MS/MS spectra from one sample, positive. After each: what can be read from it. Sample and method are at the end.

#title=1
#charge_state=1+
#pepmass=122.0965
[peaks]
[56.9652, 3], [61.0401, 6], [67.0546, 3] C5H7+, [70.0129, 4], [79.0181, 18], [79.0544, 7] C6H7+, [80.0497, 3] C5H6N+, [81.0700, 2], [82.0653, 2], [88.0232, 6]
[94.0652, 6] C6H8N+, [95.0492, 9], [95.0856, 4] C7H11+, [96.0446, 5], [100.0244, 7], [105.0338, 5], [105.0700, 62] C8H9+, [106.0733, 6], [107.0730, 9], [112.0394, 3]
[122.0966, 100] precursor
//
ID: The ion is C8H12N+. Eluted at 42 s.

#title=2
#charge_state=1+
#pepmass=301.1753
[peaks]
[70.0653, 10] C4H8N+, [72.0810, 19] C4H10N+, [81.0336, 6] C5H5O+, [84.0445, 5] C4H6NO+, [84.0809, 11] C5H10N+, [86.0600, 4] C4H8NO+, [86.0964, 43] C5H12N+, [101.0598, 13] C5H9O2+, [102.0913, 13] C5H12NO+, [122.0600, 5] C7H8NO+
[123.1169, 5] C9H15+, [127.0390, 5] C6H7O3+, [130.0865, 4] C6H12NO2+, [132.0658, 11] C5H10NO3+, [138.0914, 7] C8H12NO+, [140.0708, 4] C7H10NO2+, [140.1072, 4] C8H14NO+, [156.1017, 9] C8H14NO2+, [158.1176, 10] C8H16NO2+, [166.0862, 10] C9H12NO2+
[174.1128, 14] C8H16NO3+, [175.1163, 4], [184.0971, 25] C9H14NO3+, [185.1651, 19] C10H21N2O+, [194.0820, 3], [213.1603, 5] C11H21N2O2+, [242.1044, 5], [301.1755, 100] precursor
//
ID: The ion is C14H25N2O5+. Eluted at 42 s.

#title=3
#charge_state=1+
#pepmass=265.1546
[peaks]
[55.0547, 3] C4H7+, [83.0492, 1] C5H7O+, [96.0444, 3] C5H6NO+, [101.0598, 5] C5H9O2+, [122.0714, 3], [123.0917, 1], [165.1023, 24] C9H13N2O+, [166.1056, 2], [265.1545, 100] precursor
//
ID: The ion is C14H21N2O3+. Eluted at 43 s.

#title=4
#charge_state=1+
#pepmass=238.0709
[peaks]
[164.0705, 11] C9H10NO2+, [192.0658, 100] C10H10NO3+, [192.1021, 23], [193.0694, 12], [220.0968, 8], [238.0709, 36] precursor
//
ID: C11H12NO5+; most likely C11H11NO5 as [M+H]+. No structure assigned. Eluted at 43 s.

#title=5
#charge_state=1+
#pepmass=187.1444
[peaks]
[55.9349, 5], [72.0446, 6] C3H6NO+, [72.0810, 3], [86.0965, 82] C5H12N+, [87.0998, 4], [90.9477, 3], [95.0855, 3], [105.9349, 4], [109.0648, 4], [119.9755, 3]
[123.9455, 3], [125.0600, 5], [128.1072, 83] C7H14NO+ (piece *CCCCCNC(C)=O), [129.1105, 8], [141.0912, 3], [142.0500, 5], [142.0864, 8], [145.1337, 100] C7H17N2O+, [146.1369, 8], [163.9403, 8]
[169.0859, 4], [169.1336, 4] C9H17N2O+, [170.0561, 4], [170.1175, 4], [170.1543, 4], [181.9509, 4], [187.1444, 32] precursor
//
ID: Level 2: N-(5-acetamidopentyl)acetamide | C9H18N2O2 | [M+H]+ | CC(=O)NCCCCCNC(C)=O. Eluted at 43 s.

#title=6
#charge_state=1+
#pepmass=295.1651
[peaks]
[55.0547, 21] C4H7+, [59.0495, 4] C3H7O+, [81.0336, 5] C5H5O+, [83.0493, 11] C5H7O+, [84.0809, 7] C5H10N+, [96.0443, 5] C5H6NO+, [99.0442, 2], [101.0598, 44] C5H9O2+, [102.0630, 3], [116.0707, 2] C5H10NO2+
[130.0865, 5] C6H12NO2+, [149.1074, 15] C9H13N2+, [153.0659, 2] C7H9N2O2+, [154.1227, 3] C9H16NO+, [163.0389, 2], [175.0755, 1], [177.1024, 22] C10H13N2O+, [178.1060, 2], [179.0813, 2], [195.0659, 1]
[195.1132, 28] C10H15N2O2+, [196.1169, 3], [207.1132, 2] C11H15N2O2+, [231.0651, 2], [251.1026, 3] C12H15N2O4+, [278.1010, 2], [279.1463, 2], [295.1651, 100] precursor
//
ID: The ion is C15H23N2O4+. Eluted at 44 s.

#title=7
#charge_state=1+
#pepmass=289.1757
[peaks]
[55.0547, 3] C4H7+, [70.0654, 4] C4H8N+, [74.0602, 1] C3H8NO+, [81.0336, 14] C5H5O+, [83.0492, 2] C5H7O+, [84.0808, 2] C5H10N+, [86.0600, 2] C4H8NO+, [86.0964, 2] C5H12N+, [99.0441, 1] C5H7O2+, [100.0757, 5] C5H10NO+
[101.0598, 21] C5H9O2+, [102.0633, 1], [111.0441, 1] C6H7O2+, [116.0707, 1] C5H10NO2+, [118.0863, 3] C5H12NO2+, [131.0816, 2] C5H11N2O2+, [132.1022, 2] C6H14NO2+, [137.0601, 1] C8H9O2+, [144.1020, 3] C7H14NO2+, [159.0764, 2] C6H11N2O3+
[173.0838, 2], [189.1237, 5] C8H17N2O3+, [226.0710, 1], [227.0913, 1], [255.0862, 2], [272.0918, 2], [272.1277, 3], [289.1757, 100] precursor
//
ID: The ion is C13H25N2O5+. Eluted at 44 s.

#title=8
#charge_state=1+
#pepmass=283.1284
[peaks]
[55.0547, 21] C4H7+, [70.0654, 32] C4H8N+, [81.0336, 19] C5H5O+, [83.0605, 43] C4H7N2+, [84.0808, 27] C5H10N+, [85.0648, 13], [101.0598, 24] C5H9O2+, [110.0602, 15] C6H8NO+, [124.0759, 15] C7H10NO+, [134.0966, 13] C9H12N+
[146.0926, 14], [154.0498, 18] C7H8NO3+, [183.1131, 55] C9H15N2O2+, [192.0659, 43] C10H10NO3+, [203.0820, 27] C11H11N2O2+, [209.0925, 20] C10H13N2O3+, [220.0969, 17] C12H14NO3+, [221.0917, 14] C11H13N2O3+, [223.1440, 14], [237.1232, 19] C12H17N2O3+
[238.0710, 100] C11H12NO5+, [239.0745, 14], [249.0868, 59] C12H13N2O4+, [265.1184, 14] C13H17N2O4+, [266.1020, 21] C13H16NO5+, [267.0970, 22] C12H15N2O5+, [267.1341, 13], [283.1283, 74] precursor
//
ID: The ion is C13H19N2O5+. Eluted at 45 s.

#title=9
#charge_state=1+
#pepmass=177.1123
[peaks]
[55.9349, 6], [81.0336, 6] C5H5O+, [81.0701, 4], [88.0216, 5], [88.9685, 4], [95.0856, 9] C7H11+, [97.0648, 100] C6H9O+, [98.0683, 5], [107.9505, 3], [109.0285, 3]
[113.0599, 7] C6H9O2+, [115.9796, 3], [123.0807, 10] C8H11O+, [125.9612, 3], [128.9510, 30], [131.9744, 17], [135.9456, 11], [136.9314, 6], [141.0549, 12], [141.0913, 72] C8H13O2+
[142.0946, 8], [146.9615, 12], [149.9850, 4], [153.9561, 3], [154.9418, 12], [172.9524, 29]
//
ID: C8H17O4+; most likely C8H16O4 as [M+H]+. No structure assigned. Eluted at 45 s.

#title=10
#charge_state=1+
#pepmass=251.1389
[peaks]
[55.0546, 3] C4H7+, [60.0448, 3] C2H6NO+, [69.0702, 8] C5H9+, [71.0494, 3] C4H7O+, [76.0394, 7] C2H6NO2+, [80.0496, 61] C5H6N+, [83.0492, 3] C5H7O+, [84.0808, 5] C5H10N+, [88.0393, 4] C3H6NO2+, [90.0549, 4] C3H8NO2+
[97.0647, 4] C6H9O+, [101.0598, 3] C5H9O2+, [120.0809, 4] C8H10N+, [137.0460, 4], [145.0651, 3] C10H9O+, [148.1122, 11] C10H14N+, [162.0549, 6] C9H8NO2+, [166.0864, 5] C9H12NO2+, [190.0501, 3], [192.1021, 4] C11H14NO2+
[206.0815, 23] C11H12NO3+, [206.1180, 3] C12H16NO2+, [207.1129, 6] C11H15N2O2+, [208.0601, 3], [211.9414, 4], [234.0756, 4], [234.1120, 7] C13H16NO3+, [251.1388, 100] precursor
//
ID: The ion is C13H19N2O3+. Eluted at 47 s.

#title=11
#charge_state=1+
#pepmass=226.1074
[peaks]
[55.0547, 22] C4H7+, [59.0495, 3] C3H7O+, [70.0654, 11] C4H8N+, [81.0337, 3], [83.0492, 8] C5H7O+, [84.0444, 7] C4H6NO+, [86.0964, 5] C5H12N+, [101.0597, 35] C5H9O2+, [102.0631, 4], [116.0707, 16] C5H10NO2+
[125.0600, 3] C7H9O2+, [126.0551, 72] C6H8NO2+, [127.0585, 10], [152.0708, 3] C8H10NO2+, [153.0545, 3], [163.0389, 3], [167.0703, 6] C9H11O3+, [182.1178, 2], [187.0054, 6], [209.0922, 3]
[210.0756, 2], [226.1073, 100] precursor
//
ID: C11H16NO4+; most likely C11H15NO4 as [M+H]+. No structure assigned. Eluted at 48 s.
Ranked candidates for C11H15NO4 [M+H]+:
5-(3-hydroxy-2-methyl-4-oxo-1-pyridinyl)pentanoic acid, Cc1c(O)c(=O)ccn1CCCCC(=O)O: 0.09
Cc1cc(O)cc(=O)n1CCCCC(=O)O (in silico): 0.05
none of these: 0.86

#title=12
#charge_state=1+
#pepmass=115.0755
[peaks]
[55.0547, 3], [69.0701, 100] C5H9+, [70.0654, 5], [70.0735, 7], [73.0650, 13] C4H9O+, [97.0648, 6] C6H9O+, [115.0755, 8] precursor
//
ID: The ion is C6H11O2+. Eluted at 48 s.

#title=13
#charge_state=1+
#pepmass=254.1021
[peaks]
[60.0448, 5] C2H6NO+, [70.0654, 5] C4H8N+, [81.0335, 6] C5H5O+, [84.0808, 9] C5H10N+, [87.0440, 19] C4H7O2+, [111.0441, 5] C6H7O2+, [112.0394, 4] C5H6NO2+, [115.0754, 17] C6H11O2+, [125.0713, 12], [135.1171, 4] C10H15+
[138.0554, 4] C7H8NO2+, [140.0345, 47] C6H6NO3+, [148.1123, 15] C10H14N+, [160.0756, 100] C10H10NO+, [162.0549, 5] C9H8NO2+, [166.0861, 5] C9H12NO2+, [175.1229, 13], [189.1025, 4], [209.0925, 6], [209.1285, 6]
[219.1130, 6], [236.0915, 9] C12H14NO4+, [236.1280, 11], [237.0863, 4], [237.1232, 9], [237.1594, 4], [238.1078, 4], [254.1020, 36] precursor
//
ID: C12H16NO5+; most likely C12H15NO5 as [M+H]+. No structure assigned. Eluted at 50 s.

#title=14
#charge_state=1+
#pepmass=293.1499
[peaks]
[55.0547, 6] C4H7+, [70.0654, 17] C4H8N+, [71.0686, 2], [81.0336, 29] C5H5O+, [83.0492, 7] C5H7O+, [84.0808, 5] C5H10N+, [96.0444, 22] C5H6NO+, [101.0597, 13] C5H9O2+, [111.0440, 3] C6H7O2+, [114.0552, 26] C5H8NO2+
[116.0708, 14] C5H10NO2+, [130.0864, 3] C6H12NO2+, [132.0654, 3] C5H10NO3+, [136.0759, 4] C8H10NO+, [149.1072, 3] C9H13N2+, [152.1073, 3] C9H14NO+, [159.1419, 2], [162.0918, 2] C10H12NO+, [163.0387, 2] C9H7O3+, [193.0977, 3] C10H13N2O2+
[195.0649, 3] C10H11O4+, [195.1127, 6] C10H15N2O2+, [197.0671, 5], [198.1130, 5] C10H16NO3+, [248.0911, 3] C13H14NO4+, [264.0997, 3], [276.1228, 4] C15H18NO4+, [293.1491, 100] precursor
//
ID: Ion C15H21N2O4+; neutral C15H20N2O4, RDBE 7; structure open. Eluted at 52 s.

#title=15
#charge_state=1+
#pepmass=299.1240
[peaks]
[70.0655, 20] C4H8N+, [81.0338, 9] C5H5O+, [84.0810, 15] C5H10N+, [86.0966, 9] C5H12N+, [87.0441, 31] C4H7O2+, [89.0598, 14] C4H9O2+, [116.0709, 19] C5H10NO2+, [148.0761, 7] C9H10NO+, [156.1386, 17], [160.0760, 13] C10H10NO+
[178.0865, 28] C10H12NO2+, [194.0815, 40] C10H12NO3+, [196.0976, 13] C10H14NO3+, [203.0823, 8] C11H11N2O2+, [220.1086, 10], [221.0919, 30] C11H13N2O3+, [222.0761, 100] C11H12NO4+, [236.0912, 28] C12H14NO4+, [239.1028, 31] C11H15N2O4+, [246.0759, 34] C13H12NO4+
[246.1239, 8], [264.0866, 85] C13H14NO5+, [264.1342, 11], [277.0521, 8], [282.0979, 8] C13H16NO6+, [282.1132, 8], [282.1455, 22], [286.1986, 7]
//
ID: Best ion formula, uncertain: C13H19N2O6+. Eluted at 52 s.
Ranked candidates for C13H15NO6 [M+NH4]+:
O=C(O)CCc1cc(O)c2n(c1=O)C(C(=O)O)CCC2: 0.10
none of these: 0.90

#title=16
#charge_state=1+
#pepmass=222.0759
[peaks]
[55.0547, 13] C4H7+, [84.0445, 13] C4H6NO+, [101.0597, 25] C5H9O2+, [109.0286, 39] C6H5O2+, [120.0809, 28] C8H10N+, [121.0650, 11] C8H9O+, [122.0602, 17] C7H8NO+, [122.0967, 29] C8H12N+, [134.0604, 23] C8H8NO+, [137.9645, 12]
[141.9588, 12], [148.0759, 32] C9H10NO+, [155.9749, 20], [156.9827, 16], [159.0111, 12], [163.0390, 13] C9H7O3+, [166.0863, 20] C9H12NO2+, [169.0495, 11] C8H9O4+, [172.9519, 11], [176.0708, 57] C10H10NO2+
[177.0661, 14], [177.9567, 17], [178.0863, 11] C10H12NO2+, [194.0817, 26] C10H12NO3+, [200.9727, 31], [204.1385, 12], [206.0812, 15], [222.0760, 100] precursor
//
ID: The ion is C11H12NO4+. Eluted at 52 s.

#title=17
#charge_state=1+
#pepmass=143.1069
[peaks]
[55.0547, 14] C4H7+, [57.0703, 12] C4H9+, [67.0545, 5] C5H7+, [69.0338, 9] C4H5O+, [69.0701, 3], [71.0494, 100] C4H7O+, [72.0527, 5], [73.0650, 15] C4H9O+, [79.0543, 4] C6H7+, [81.0700, 7] C6H9+
[83.0492, 10] C5H7O+, [83.0856, 14] C6H11+, [84.9598, 13], [85.0648, 56] C5H9O+, [86.0682, 4], [97.1012, 25] C7H13+, [107.0856, 61] C8H11+, [108.0889, 6], [120.0237, 3], [125.0963, 43] C8H13O+
[126.0996, 4], [143.1068, 16] precursor
//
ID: The ion is C8H15O2+. Eluted at 55 s.

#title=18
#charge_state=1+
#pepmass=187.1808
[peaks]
[57.0703, 7] C4H9+, [85.0649, 10] C5H9O+, [86.0965, 100] C5H12N+, [87.0998, 6], [103.1230, 9] C5H15N2+, [114.0915, 5] C6H12NO+, [125.0599, 4], [170.1540, 37] C10H20NO+, [171.1572, 5], [187.1808, 49] precursor
//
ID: C10H23N2O+; most likely C10H22N2O as [M+H]+. No structure assigned. Class: Carboximidic acids and derivatives. Eluted at 55 s.

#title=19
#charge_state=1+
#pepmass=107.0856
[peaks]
[65.0390, 6] C5H5+, [67.0546, 6] C5H7+, [72.9374, 5], [78.9973, 4], [79.0544, 90] C6H7+, [80.0496, 3], [80.0577, 8], [86.0065, 13], [88.0043, 4], [91.0542, 100] C7H7+
[92.0575, 8], [92.0620, 3], [95.0494, 5], [97.0075, 16], [105.0700, 44], [107.0856, 87] precursor
//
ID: The ion is C8H11+. Eluted at 56 s.
Ranked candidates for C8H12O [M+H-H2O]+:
2,5-dimethylcyclohexa-2,4-dien-1-ol, CC1=CC=C(C)C(O)C1: 0.07
1,5-dimethylcyclohexa-2,4-dien-1-ol, CC1=CC=CC(C)(O)C1: 0.06
1,4-dimethylcyclohexa-2,4-dien-1-ol, CC1=CCC(C)(O)C=C1: 0.05
none of these: 0.82

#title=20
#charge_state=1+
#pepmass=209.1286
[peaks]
[71.0858, 6] C5H11+, [72.0810, 6] C4H10N+, [87.0441, 5] C4H7O2+, [95.0127, 9] C5H3O2+, [96.0444, 90] C5H6NO+, [97.0284, 6] C5H5O2+, [97.0479, 4], [105.0336, 7] C7H5O+, [110.0601, 5] C6H8NO+, [111.0918, 5] C6H11N2+
[114.0915, 6] C6H12NO+, [125.0236, 10], [136.0760, 6] C8H10NO+, [137.0601, 12] C8H9O2+, [148.1122, 5] C10H14N+, [149.0598, 13] C9H9O2+, [151.0390, 17], [162.0548, 4], [164.0707, 21] C9H10NO2+, [164.1069, 5] C10H14NO+
[165.0547, 8], [167.0814, 4] C8H11N2O2+, [168.0656, 4], [187.9171, 7], [192.0657, 5], [192.1022, 10] C11H14NO2+, [193.0499, 7], [209.1287, 100] precursor
//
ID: The ion is C11H17N2O2+. Eluted at 56 s.

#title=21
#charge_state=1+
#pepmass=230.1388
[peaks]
[70.0654, 9] C4H8N+, [72.0811, 34] C4H10N+, [84.0445, 3], [86.0965, 97] C5H12N+, [87.0998, 5], [116.0708, 43] C5H10NO2+, [118.0863, 6] C5H12NO2+, [138.0916, 4], [166.1227, 19] C10H16NO+, [167.0702, 6] C9H11O3+
[182.0929, 11] C10H14O3+•, [183.1129, 3], [184.0971, 5] C9H14NO3+, [184.1335, 80] C10H18NO2+, [185.1369, 12], [195.0656, 4], [213.0763, 3], [230.1387, 100] precursor
//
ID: C11H20NO4+; most likely C11H19NO4 as [M+H]+. No structure assigned. Eluted at 56 s.

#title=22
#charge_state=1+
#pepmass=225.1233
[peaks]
[55.0547, 19] C4H7+, [70.0654, 4] C4H8N+, [81.0336, 3], [83.0492, 5] C5H7O+, [101.0598, 28] C5H9O2+, [124.0760, 3], [125.0712, 3], [126.0552, 61] C6H8NO2+, [127.0584, 4], [148.1121, 3]
[150.0551, 3], [153.0548, 4], [161.0596, 3], [161.1073, 45] C10H13N2+, [162.1106, 8], [163.0754, 3], [165.0546, 4], [179.0702, 4], [180.0657, 5] C9H10NO3+, [180.1022, 4] C10H14NO2+
[184.9698, 4], [197.0926, 8] C9H13N2O3+, [207.1131, 100] C11H15N2O2+, [208.0970, 6] C11H14NO3+, [208.1166, 14], [209.0810, 4], [225.1232, 22] precursor
//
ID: C11H17N2O3+; most likely C11H16N2O3 as [M+H]+. No structure assigned. Eluted at 57 s.

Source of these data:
Source: Homo sapiens
Mass spectrometer: Q Exactive
Preparation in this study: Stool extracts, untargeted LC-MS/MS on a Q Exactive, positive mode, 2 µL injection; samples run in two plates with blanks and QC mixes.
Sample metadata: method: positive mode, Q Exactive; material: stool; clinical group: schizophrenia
Study: Schizophrenia and aging study
Tags: Metabolomics, Stool, LC/MS
